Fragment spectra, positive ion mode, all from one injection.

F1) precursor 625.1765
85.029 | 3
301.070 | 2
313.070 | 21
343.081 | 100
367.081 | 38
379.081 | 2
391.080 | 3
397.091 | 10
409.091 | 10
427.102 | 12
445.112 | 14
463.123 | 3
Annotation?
Ion formula C28H33O16+; adduct and structure open. Class: Flavonoids. Elutes at 4.0 min.
Assigned peaks: 445.112: C22H21O10+ | 427.102: C22H19O9+ | 397.091: C21H17O8+ | 367.081: C20H15O7+ | 343.081: C18H15O7+ | 313.070: C17H13O6+

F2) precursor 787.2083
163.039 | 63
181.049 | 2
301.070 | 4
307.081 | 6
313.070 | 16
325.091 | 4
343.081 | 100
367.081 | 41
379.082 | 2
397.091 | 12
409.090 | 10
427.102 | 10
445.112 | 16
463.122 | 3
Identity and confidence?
Ion C37H39O19+, likely [M+H]+ of C37H38O19; structure open. Class: Flavonoids. Elutes at 4.0 min.
Candidates for C37H38O19 [M+H]+, with the chance of each: COc1cc(-c2cc(=O)c3c(O)c(C4OC(CO)C(O)C(O)C4OC4OC(COC(=O)C=Cc5ccc(O)c(O)c5)C(O)C(O)C4O)c(O)cc3o2)ccc1O (in silico) (0.09) | COc1cc2oc(-c3ccc(O)c(O)c3)cc(=O)c2c(O)c1C1OC(CO)C(O)C(O)C1OC1OC(COC(=O)C=Cc2ccc(O)c(O)c2)C(O)C(O)C1O (in silico) (0.06) | none of these (0.85)
Assigned peaks: 445.112: C22H21O10+ | 427.102: C22H19O9+ | 367.081: C20H15O7+ | 343.081: C18H15O7+ | 325.091: C15H17O8+ | 313.070: C17H13O6+ | 307.081: C15H15O7+ | 163.039: C9H7O3+

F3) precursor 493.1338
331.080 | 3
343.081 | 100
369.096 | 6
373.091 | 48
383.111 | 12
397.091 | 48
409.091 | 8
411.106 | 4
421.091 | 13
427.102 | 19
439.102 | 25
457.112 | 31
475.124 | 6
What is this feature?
Ion formula C23H25O12+; adduct and structure open. Class: Flavonoids. Elutes at 4.0 min.
Assigned peaks: 475.124: C23H23O11+ (loss of H2O) | 457.112: C23H21O10+ (loss of 2 H2O) | 439.102: C23H19O9+ (loss of 3 H2O) | 427.102: C22H19O9+ (loss of CH6O3) | 421.091: C23H17O8+ (loss of H8O4) | 411.106: C22H19O8+ (loss of CH6O4) | 409.091: C22H17O8+ (loss of CH8O4) | 397.091: C21H17O8+ (loss of C2H8O4) | 383.111: C21H19O7+ | 373.091: C19H17O8+ | 369.096: C20H17O7+ | 343.081: C18H15O7+

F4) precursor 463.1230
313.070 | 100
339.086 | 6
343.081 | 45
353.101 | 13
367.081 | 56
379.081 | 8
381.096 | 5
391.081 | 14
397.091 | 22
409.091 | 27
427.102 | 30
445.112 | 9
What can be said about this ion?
Ion formula C22H23O11+; adduct and structure open. Class: Flavonoids. Elutes at 4.0 min.
Assigned peaks: 445.112: C22H21O10+ (loss of H2O) | 427.102: C22H19O9+ (loss of 2 H2O) | 409.091: C22H17O8+ (loss of 3 H2O) | 397.091: C21H17O8+ (loss of CH6O3) | 391.081: C22H15O7+ (loss of H8O4) | 381.096: C21H17O7+ (loss of CH6O4) | 379.081: C21H15O7+ (loss of CH8O4) | 367.081: C20H15O7+ (loss of C2H8O4) | 353.101: C20H17O6+ | 343.081: C18H15O7+ | 339.086: C19H15O6+ | 313.070: C17H13O6+

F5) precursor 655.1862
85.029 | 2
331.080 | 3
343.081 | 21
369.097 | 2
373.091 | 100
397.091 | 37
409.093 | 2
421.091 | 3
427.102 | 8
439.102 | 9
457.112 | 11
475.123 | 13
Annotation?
Ion formula C29H35O17+; adduct and structure open. Class: Flavonoids. Elutes at 4.0 min.
Assigned peaks: 475.123: C23H23O11+ | 457.112: C23H21O10+ | 427.102: C22H19O9+ | 397.091: C21H17O8+ | 373.091: C19H17O8+ | 343.081: C18H15O7+

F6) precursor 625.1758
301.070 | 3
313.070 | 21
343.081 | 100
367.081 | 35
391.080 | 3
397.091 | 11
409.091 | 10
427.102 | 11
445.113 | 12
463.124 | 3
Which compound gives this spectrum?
Ion formula C28H33O16+; adduct and structure open. Class: Flavonoids. Elutes at 4.0 min.
Assigned peaks: 445.113: C22H21O10+ | 427.102: C22H19O9+ | 397.091: C21H17O8+ | 367.081: C20H15O7+ | 343.081: C18H15O7+ | 313.070: C17H13O6+

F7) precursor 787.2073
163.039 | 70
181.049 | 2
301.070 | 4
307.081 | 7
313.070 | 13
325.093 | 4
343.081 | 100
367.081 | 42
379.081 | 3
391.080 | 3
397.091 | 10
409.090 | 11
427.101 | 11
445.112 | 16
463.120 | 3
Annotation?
Ion C37H39O19+, likely [M+H]+ of C37H38O19; structure open. Class: Flavonoids. Elutes at 4.0 min.
Candidates for C37H38O19 [M+H]+, with the chance of each: COc1cc(-c2cc(=O)c3c(O)c(C4OC(CO)C(O)C(O)C4OC4OC(COC(=O)C=Cc5ccc(O)c(O)c5)C(O)C(O)C4O)c(O)cc3o2)ccc1O (in silico) (0.09) | COc1cc2oc(-c3ccc(O)c(O)c3)cc(=O)c2c(O)c1C1OC(CO)C(O)C(O)C1OC1OC(COC(=O)C=Cc2ccc(O)c(O)c2)C(O)C(O)C1O (in silico) (0.06) | none of these (0.85)
Assigned peaks: 445.112: C22H21O10+ | 427.101: C22H19O9+ | 397.091: C21H17O8+ | 367.081: C20H15O7+ | 343.081: C18H15O7+ | 313.070: C17H13O6+ | 307.081: C15H15O7+ | 163.039: C9H7O3+

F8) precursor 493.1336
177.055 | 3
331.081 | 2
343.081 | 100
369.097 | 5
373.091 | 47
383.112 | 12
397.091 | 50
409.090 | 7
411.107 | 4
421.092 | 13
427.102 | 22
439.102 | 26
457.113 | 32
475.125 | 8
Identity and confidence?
Ion formula C23H25O12+; adduct and structure open. Class: Flavonoids. Elutes at 4.0 min.
Assigned peaks: 475.125: C23H23O11+ (loss of H2O) | 457.113: C23H21O10+ (loss of 2 H2O) | 439.102: C23H19O9+ (loss of 3 H2O) | 427.102: C22H19O9+ (loss of CH6O3) | 421.092: C23H17O8+ (loss of H8O4) | 397.091: C21H17O8+ (loss of C2H8O4) | 383.112: C21H19O7+ | 373.091: C19H17O8+ | 369.097: C20H17O7+ | 343.081: C18H15O7+

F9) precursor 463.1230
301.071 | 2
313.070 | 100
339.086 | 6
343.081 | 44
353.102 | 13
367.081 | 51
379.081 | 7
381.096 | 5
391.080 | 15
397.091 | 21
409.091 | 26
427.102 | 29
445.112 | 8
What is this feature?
Ion formula C22H23O11+; adduct and structure open. Class: Flavonoids. Elutes at 4.0 min.
Assigned peaks: 445.112: C22H21O10+ (loss of H2O) | 427.102: C22H19O9+ (loss of 2 H2O) | 409.091: C22H17O8+ (loss of 3 H2O) | 397.091: C21H17O8+ (loss of CH6O3) | 391.080: C22H15O7+ (loss of H8O4) | 381.096: C21H17O7+ (loss of CH6O4) | 379.081: C21H15O7+ (loss of CH8O4) | 367.081: C20H15O7+ (loss of C2H8O4) | 353.102: C20H17O6+ | 343.081: C18H15O7+ | 339.086: C19H15O6+ | 313.070: C17H13O6+

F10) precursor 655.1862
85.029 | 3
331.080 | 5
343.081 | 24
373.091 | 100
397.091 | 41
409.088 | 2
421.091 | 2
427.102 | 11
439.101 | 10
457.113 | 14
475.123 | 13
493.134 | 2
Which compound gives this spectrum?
Ion formula C29H35O17+; adduct and structure open. Class: Flavonoids. Elutes at 4.0 min.
Assigned peaks: 475.123: C23H23O11+ | 457.113: C23H21O10+ | 427.102: C22H19O9+ | 397.091: C21H17O8+ | 373.091: C19H17O8+ | 343.081: C18H15O7+

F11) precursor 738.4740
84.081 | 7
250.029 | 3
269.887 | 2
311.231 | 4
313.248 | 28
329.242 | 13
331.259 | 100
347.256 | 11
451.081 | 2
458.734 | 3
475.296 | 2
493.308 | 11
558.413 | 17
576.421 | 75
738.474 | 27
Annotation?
No annotation. Elutes at 4.0 min.

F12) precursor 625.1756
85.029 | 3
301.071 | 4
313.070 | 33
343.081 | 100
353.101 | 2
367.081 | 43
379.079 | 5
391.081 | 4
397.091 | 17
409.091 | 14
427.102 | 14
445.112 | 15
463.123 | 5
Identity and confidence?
Ion formula C28H33O16+; adduct and structure open. Class: Flavonoids. Elutes at 4.0 min.
Assigned peaks: 463.123: C22H23O11+ | 445.112: C22H21O10+ | 427.102: C22H19O9+ | 397.091: C21H17O8+ | 367.081: C20H15O7+ | 343.081: C18H15O7+ | 313.070: C17H13O6+ | 301.071: C16H13O6+

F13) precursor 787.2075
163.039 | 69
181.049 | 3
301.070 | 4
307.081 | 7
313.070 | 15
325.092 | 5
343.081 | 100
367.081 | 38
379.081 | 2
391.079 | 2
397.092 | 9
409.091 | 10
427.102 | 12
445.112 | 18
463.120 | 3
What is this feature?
Ion C37H39O19+, likely [M+H]+ of C37H38O19; structure open. Class: Flavonoids. Elutes at 4.0 min.
Candidates for C37H38O19 [M+H]+, with the chance of each: COc1cc(-c2cc(=O)c3c(O)c(C4OC(CO)C(O)C(O)C4OC4OC(COC(=O)C=Cc5ccc(O)c(O)c5)C(O)C(O)C4O)c(O)cc3o2)ccc1O (in silico) (0.09) | COc1cc2oc(-c3ccc(O)c(O)c3)cc(=O)c2c(O)c1C1OC(CO)C(O)C(O)C1OC1OC(COC(=O)C=Cc2ccc(O)c(O)c2)C(O)C(O)C1O (in silico) (0.06) | none of these (0.85)
Assigned peaks: 445.112: C22H21O10+ | 427.102: C22H19O9+ | 409.091: C22H17O8+ | 397.092: C21H17O8+ | 367.081: C20H15O7+ | 343.081: C18H15O7+ | 325.092: C15H17O8+ | 313.070: C17H13O6+ | 307.081: C15H15O7+ | 301.070: C16H13O6+ | 163.039: C9H7O3+

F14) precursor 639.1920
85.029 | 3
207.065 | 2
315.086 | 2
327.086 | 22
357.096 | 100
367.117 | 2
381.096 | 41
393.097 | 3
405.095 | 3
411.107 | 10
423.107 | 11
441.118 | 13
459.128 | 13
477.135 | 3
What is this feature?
Ion C29H35O16+, likely [M+H]+ of C29H34O16; structure open. Class: Flavonoids. Elutes at 4.0 min.
Assigned peaks: 459.128: C23H23O10+ | 441.118: C23H21O9+ | 411.107: C22H19O8+ | 381.096: C21H17O7+ | 357.096: C19H17O7+ | 327.086: C18H15O6+

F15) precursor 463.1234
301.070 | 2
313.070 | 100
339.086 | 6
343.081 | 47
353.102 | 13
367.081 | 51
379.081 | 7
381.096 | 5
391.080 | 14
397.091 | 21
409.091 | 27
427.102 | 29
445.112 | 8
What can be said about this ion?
Ion formula C22H23O11+; adduct and structure open. Class: Flavonoids. Elutes at 4.1 min.
Assigned peaks: 445.112: C22H21O10+ (loss of H2O) | 427.102: C22H19O9+ (loss of 2 H2O) | 409.091: C22H17O8+ (loss of 3 H2O) | 397.091: C21H17O8+ (loss of CH6O3) | 391.080: C22H15O7+ (loss of H8O4) | 381.096: C21H17O7+ (loss of CH6O4) | 379.081: C21H15O7+ (loss of CH8O4) | 367.081: C20H15O7+ (loss of C2H8O4) | 353.102: C20H17O6+ | 343.081: C18H15O7+ | 339.086: C19H15O6+ | 313.070: C17H13O6+

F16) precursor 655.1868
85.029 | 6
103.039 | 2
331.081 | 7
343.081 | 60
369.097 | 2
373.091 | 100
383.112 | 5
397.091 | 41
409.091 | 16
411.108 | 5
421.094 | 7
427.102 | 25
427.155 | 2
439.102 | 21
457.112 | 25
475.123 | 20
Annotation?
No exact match. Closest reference: Anomaloflavone, COc1ccc(-c2cc(=O)c3c(O)c(C4OC(CO)C(O)C(OC5OC(CO)C(O)C(O)C5O)C4O)c(O)cc3o2)cc1 ([M+H]+ 609.1814), shifted by +46.0055 (+CH2O2). That gives C29H34O17 ([M+H]+). Elutes at 4.1 min.
Assigned peaks: 475.123: C23H23O11+ | 457.112: C23H21O10+ | 427.102: C22H19O9+ | 411.108: C22H19O8+ | 397.091: C21H17O8+ | 383.112: C21H19O7+ | 373.091: C19H17O8+ | 369.097: C20H17O7+ | 343.081: C18H15O7+ | 331.081: C17H15O7+ | 103.039: C4H7O3+

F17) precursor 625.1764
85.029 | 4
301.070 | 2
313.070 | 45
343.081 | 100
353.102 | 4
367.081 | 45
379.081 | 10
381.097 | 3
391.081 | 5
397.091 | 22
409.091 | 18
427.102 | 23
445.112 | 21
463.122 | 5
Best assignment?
Ion formula C28H33O16+; adduct and structure open. Class: Flavonoids. Elutes at 4.1 min.
Assigned peaks: 445.112: C22H21O10+ | 427.102: C22H19O9+ | 397.091: C21H17O8+ | 367.081: C20H15O7+ | 343.081: C18H15O7+ | 313.070: C17H13O6+ | 85.029: C4H5O2+

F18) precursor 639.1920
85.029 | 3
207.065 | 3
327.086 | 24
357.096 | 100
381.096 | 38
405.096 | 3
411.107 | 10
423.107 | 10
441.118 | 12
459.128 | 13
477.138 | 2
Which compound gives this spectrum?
Ion C29H35O16+, likely [M+H]+ of C29H34O16; structure open. Class: Flavonoids. Elutes at 4.1 min.
Assigned peaks: 459.128: C23H23O10+ | 441.118: C23H21O9+ | 411.107: C22H19O8+ | 381.096: C21H17O7+ | 357.096: C19H17O7+ | 327.086: C18H15O6+

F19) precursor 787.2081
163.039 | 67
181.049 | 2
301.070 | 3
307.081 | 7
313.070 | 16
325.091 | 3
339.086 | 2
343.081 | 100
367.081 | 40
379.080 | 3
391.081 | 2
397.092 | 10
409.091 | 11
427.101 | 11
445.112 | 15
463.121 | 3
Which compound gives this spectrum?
Ion C37H39O19+, likely [M+H]+ of C37H38O19; structure open. Class: Flavonoids. Elutes at 4.1 min.
Candidates for C37H38O19 [M+H]+, with the chance of each: COc1cc(-c2cc(=O)c3c(O)c(C4OC(CO)C(O)C(O)C4OC4OC(COC(=O)C=Cc5ccc(O)c(O)c5)C(O)C(O)C4O)c(O)cc3o2)ccc1O (in silico) (0.09) | COc1cc2oc(-c3ccc(O)c(O)c3)cc(=O)c2c(O)c1C1OC(CO)C(O)C(O)C1OC1OC(COC(=O)C=Cc2ccc(O)c(O)c2)C(O)C(O)C1O (in silico) (0.06) | none of these (0.85)
Assigned peaks: 445.112: C22H21O10+ | 427.101: C22H19O9+ | 409.091: C22H17O8+ | 397.092: C21H17O8+ | 367.081: C20H15O7+ | 343.081: C18H15O7+ | 313.070: C17H13O6+ | 307.081: C15H15O7+ | 163.039: C9H7O3+

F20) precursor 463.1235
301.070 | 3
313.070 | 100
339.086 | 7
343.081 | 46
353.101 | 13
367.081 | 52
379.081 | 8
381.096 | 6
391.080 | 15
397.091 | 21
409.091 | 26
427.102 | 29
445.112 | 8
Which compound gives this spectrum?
Ion formula C22H23O11+; adduct and structure open. Class: Flavonoids. Elutes at 4.1 min.
Assigned peaks: 445.112: C22H21O10+ (loss of H2O) | 427.102: C22H19O9+ (loss of 2 H2O) | 409.091: C22H17O8+ (loss of 3 H2O) | 397.091: C21H17O8+ (loss of CH6O3) | 391.080: C22H15O7+ (loss of H8O4) | 381.096: C21H17O7+ (loss of CH6O4) | 379.081: C21H15O7+ (loss of CH8O4) | 367.081: C20H15O7+ (loss of C2H8O4) | 353.101: C20H17O6+ | 343.081: C18H15O7+ | 339.086: C19H15O6+ | 313.070: C17H13O6+

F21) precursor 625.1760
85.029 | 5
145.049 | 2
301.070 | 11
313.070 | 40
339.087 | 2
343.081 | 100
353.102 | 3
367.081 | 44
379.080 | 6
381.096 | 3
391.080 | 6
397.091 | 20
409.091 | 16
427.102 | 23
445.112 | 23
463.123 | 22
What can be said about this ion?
Ion formula C28H33O16+; adduct and structure open. Class: Flavonoids. Elutes at 4.1 min.
Assigned peaks: 463.123: C22H23O11+ | 445.112: C22H21O10+ | 427.102: C22H19O9+ | 397.091: C21H17O8+ | 367.081: C20H15O7+ | 343.081: C18H15O7+ | 313.070: C17H13O6+ | 301.070: C16H13O6+ | 85.029: C4H5O2+

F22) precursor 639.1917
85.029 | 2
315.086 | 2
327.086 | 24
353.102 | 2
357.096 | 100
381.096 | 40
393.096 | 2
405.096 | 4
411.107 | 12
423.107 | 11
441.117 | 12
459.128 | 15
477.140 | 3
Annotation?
Ion C29H35O16+, likely [M+H]+ of C29H34O16; structure open. Class: Flavonoids. Elutes at 4.1 min.
Assigned peaks: 459.128: C23H23O10+ | 441.117: C23H21O9+ | 411.107: C22H19O8+ | 381.096: C21H17O7+ | 357.096: C19H17O7+ | 327.086: C18H15O6+

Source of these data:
Organism: Iris sibirica
Acquired on: Orbitrap Fusion
Study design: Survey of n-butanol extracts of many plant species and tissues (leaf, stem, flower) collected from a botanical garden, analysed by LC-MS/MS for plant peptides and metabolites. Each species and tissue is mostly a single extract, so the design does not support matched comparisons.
Setting: botanical garden, adult live plants
Material: leaf
Title: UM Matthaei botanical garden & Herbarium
